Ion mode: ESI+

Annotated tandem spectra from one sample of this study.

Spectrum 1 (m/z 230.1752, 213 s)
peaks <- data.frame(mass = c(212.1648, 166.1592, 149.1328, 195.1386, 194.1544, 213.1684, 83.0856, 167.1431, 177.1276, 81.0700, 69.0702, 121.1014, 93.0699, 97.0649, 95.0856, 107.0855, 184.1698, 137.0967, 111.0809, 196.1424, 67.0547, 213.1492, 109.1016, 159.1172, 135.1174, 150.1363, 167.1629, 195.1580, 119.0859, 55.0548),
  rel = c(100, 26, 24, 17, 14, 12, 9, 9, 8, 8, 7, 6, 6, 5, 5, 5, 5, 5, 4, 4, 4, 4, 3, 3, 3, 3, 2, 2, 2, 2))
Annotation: Ion C12H24NO3+, likely [M+H]+ of C12H23NO3; structure open. Likely class: Fatty Acyls. Confidence 0.96.
Peak formulas, by exact mass: 69.0702 = C5H9+ | 81.0700 = C6H9+ | 83.0856 = C6H11+ | 93.0699 = C7H9+ | 95.0856 = C7H11+ | 97.0649 = C6H9O+ | 107.0855 = C8H11+ | 111.0809 = C7H11O+ | 121.1014 = C9H13+ | 137.0967 = C9H13O+ | 149.1328 = C11H17+ | 166.1592 = C11H20N+ | 167.1431 = C11H19O+ | 177.1276 = C12H17O+ | 184.1698 = C11H22NO+ | 194.1544 = C12H20NO+ | 195.1386 = C12H19O2+ | 212.1648 = C12H22NO2+
Ranked candidates for C12H23NO3 [M+H]+: 12-amino-12-oxododecanoic acid, NC(=O)CCCCCCCCCCC(=O)O (in silico) (0.21) | none of these (0.79)

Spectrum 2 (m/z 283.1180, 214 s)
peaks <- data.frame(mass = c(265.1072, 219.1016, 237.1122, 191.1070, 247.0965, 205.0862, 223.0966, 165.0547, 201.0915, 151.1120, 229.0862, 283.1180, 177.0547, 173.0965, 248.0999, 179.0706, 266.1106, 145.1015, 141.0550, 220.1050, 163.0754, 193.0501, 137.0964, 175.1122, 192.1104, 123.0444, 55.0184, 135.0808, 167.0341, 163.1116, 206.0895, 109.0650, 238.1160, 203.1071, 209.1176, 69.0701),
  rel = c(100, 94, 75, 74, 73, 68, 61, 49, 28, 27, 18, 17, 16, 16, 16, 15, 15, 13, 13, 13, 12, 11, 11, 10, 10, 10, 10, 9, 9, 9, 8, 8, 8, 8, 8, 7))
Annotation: Ion C14H19O6+, likely [M+H]+ of C14H18O6; structure open. Confidence 0.95.
Peak formulas, by exact mass: 55.0184 = C3H3O+ | 69.0701 = C5H9+ | 109.0650 = C7H9O+ | 123.0444 = C7H7O2+ | 135.0808 = C9H11O+ | 137.0964 = C9H13O+ | 141.0550 = C7H9O3+ | 145.1015 = C11H13+ | 151.1120 = C10H15O+ | 163.0754 = C10H11O2+ | 163.1116 = C11H15O+ | 165.0547 = C9H9O3+ | 167.0341 = C8H7O4+ | 173.0965 = C12H13O+ | 175.1122 = C12H15O+ | 177.0547 = C10H9O3+ | 179.0706 = C10H11O3+ | 191.1070 = C12H15O2+ | 193.0501 = C10H9O4+ | 201.0915 = C13H13O2+ | 203.1071 = C13H15O2+ | 205.0862 = C12H13O3+ | 209.1176 = C12H17O3+ | 219.1016 = C13H15O3+ | 223.0966 = C12H15O4+ | 229.0862 = C14H13O3+ | 237.1122 = C13H17O4+ | 247.0965 = C14H15O4+ | 265.1072 = C14H17O5+ | 283.1180 = C14H19O6+ precursor

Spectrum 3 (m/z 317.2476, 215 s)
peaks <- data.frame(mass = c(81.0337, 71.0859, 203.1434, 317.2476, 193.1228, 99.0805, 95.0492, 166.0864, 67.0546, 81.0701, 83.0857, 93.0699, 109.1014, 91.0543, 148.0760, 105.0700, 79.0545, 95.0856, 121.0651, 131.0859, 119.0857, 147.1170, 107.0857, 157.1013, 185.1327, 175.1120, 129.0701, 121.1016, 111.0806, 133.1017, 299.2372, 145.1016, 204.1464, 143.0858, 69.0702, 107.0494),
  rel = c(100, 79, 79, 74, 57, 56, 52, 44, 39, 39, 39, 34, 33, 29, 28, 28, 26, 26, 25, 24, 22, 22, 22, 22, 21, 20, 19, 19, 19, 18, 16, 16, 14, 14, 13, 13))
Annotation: The ion is C21H33O2+. Confidence 0.99.
Peak formulas, by exact mass: 67.0546 = C5H7+ | 69.0702 = C5H9+ | 71.0859 = C5H11+ | 79.0545 = C6H7+ | 81.0337 = C5H5O+ | 81.0701 = C6H9+ | 83.0857 = C6H11+ | 91.0543 = C7H7+ | 93.0699 = C7H9+ | 95.0492 = C6H7O+ | 95.0856 = C7H11+ | 99.0805 = C6H11O+ | 105.0700 = C8H9+ | 107.0494 = C7H7O+ | 107.0857 = C8H11+ | 109.1014 = C8H13+ | 111.0806 = C7H11O+ | 119.0857 = C9H11+ | 121.0651 = C8H9O+ | 121.1016 = C9H13+ | 129.0701 = C10H9+ | 131.0859 = C10H11+ | 133.1017 = C10H13+ | 143.0858 = C11H11+ | 145.1016 = C11H13+ | 147.1170 = C11H15+ | 157.1013 = C12H13+ | 175.1120 = C12H15O+ | 185.1327 = C14H17+ | 193.1228 = C12H17O2+ | 203.1434 = C14H19O+ | 299.2372 = C21H31O+ | 317.2476 = C21H33O2+ precursor

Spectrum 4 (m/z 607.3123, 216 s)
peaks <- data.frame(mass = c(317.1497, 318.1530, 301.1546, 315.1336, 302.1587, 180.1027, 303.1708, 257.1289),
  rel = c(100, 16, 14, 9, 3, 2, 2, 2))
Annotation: The ion is C33H43N4O7+. Likely class: Tetrapyrroles and derivatives. Confidence 0.99.
Peak formulas, by exact mass: 301.1546 = C17H21N2O3+ | 315.1336 = C17H19N2O4+ | 317.1497 = C17H21N2O4+

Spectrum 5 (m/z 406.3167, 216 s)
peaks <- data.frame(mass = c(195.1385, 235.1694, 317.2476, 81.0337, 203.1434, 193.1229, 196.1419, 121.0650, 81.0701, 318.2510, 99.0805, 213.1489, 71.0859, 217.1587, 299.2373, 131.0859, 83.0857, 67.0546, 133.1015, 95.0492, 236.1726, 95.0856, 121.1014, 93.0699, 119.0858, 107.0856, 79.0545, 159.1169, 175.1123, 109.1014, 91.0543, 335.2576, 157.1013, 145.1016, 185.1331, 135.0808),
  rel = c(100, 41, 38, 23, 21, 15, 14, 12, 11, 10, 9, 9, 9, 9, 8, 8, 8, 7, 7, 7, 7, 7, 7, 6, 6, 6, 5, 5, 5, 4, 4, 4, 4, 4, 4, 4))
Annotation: Ion C21H44NO6+, likely [M+NH4]+ of C21H40O6; structure open. Confidence 0.93.
Peak formulas, by exact mass: 67.0546 = C5H7+ | 71.0859 = C5H11+ | 79.0545 = C6H7+ | 81.0337 = C5H5O+ | 81.0701 = C6H9+ | 83.0857 = C6H11+ | 91.0543 = C7H7+ | 93.0699 = C7H9+ | 95.0492 = C6H7O+ | 95.0856 = C7H11+ | 99.0805 = C6H11O+ | 107.0856 = C8H11+ | 109.1014 = C8H13+ | 119.0858 = C9H11+ | 121.0650 = C8H9O+ | 121.1014 = C9H13+ | 131.0859 = C10H11+ | 133.1015 = C10H13+ | 145.1016 = C11H13+ | 157.1013 = C12H13+ | 159.1169 = C12H15+ | 175.1123 = C12H15O+ | 185.1331 = C14H17+ | 193.1229 = C12H17O2+ | 195.1385 = C12H19O2+ | 203.1434 = C14H19O+ | 213.1489 = C12H21O3+ | 217.1587 = C15H21O+ | 317.2476 = C21H33O2+ | 335.2576 = C21H35O3+
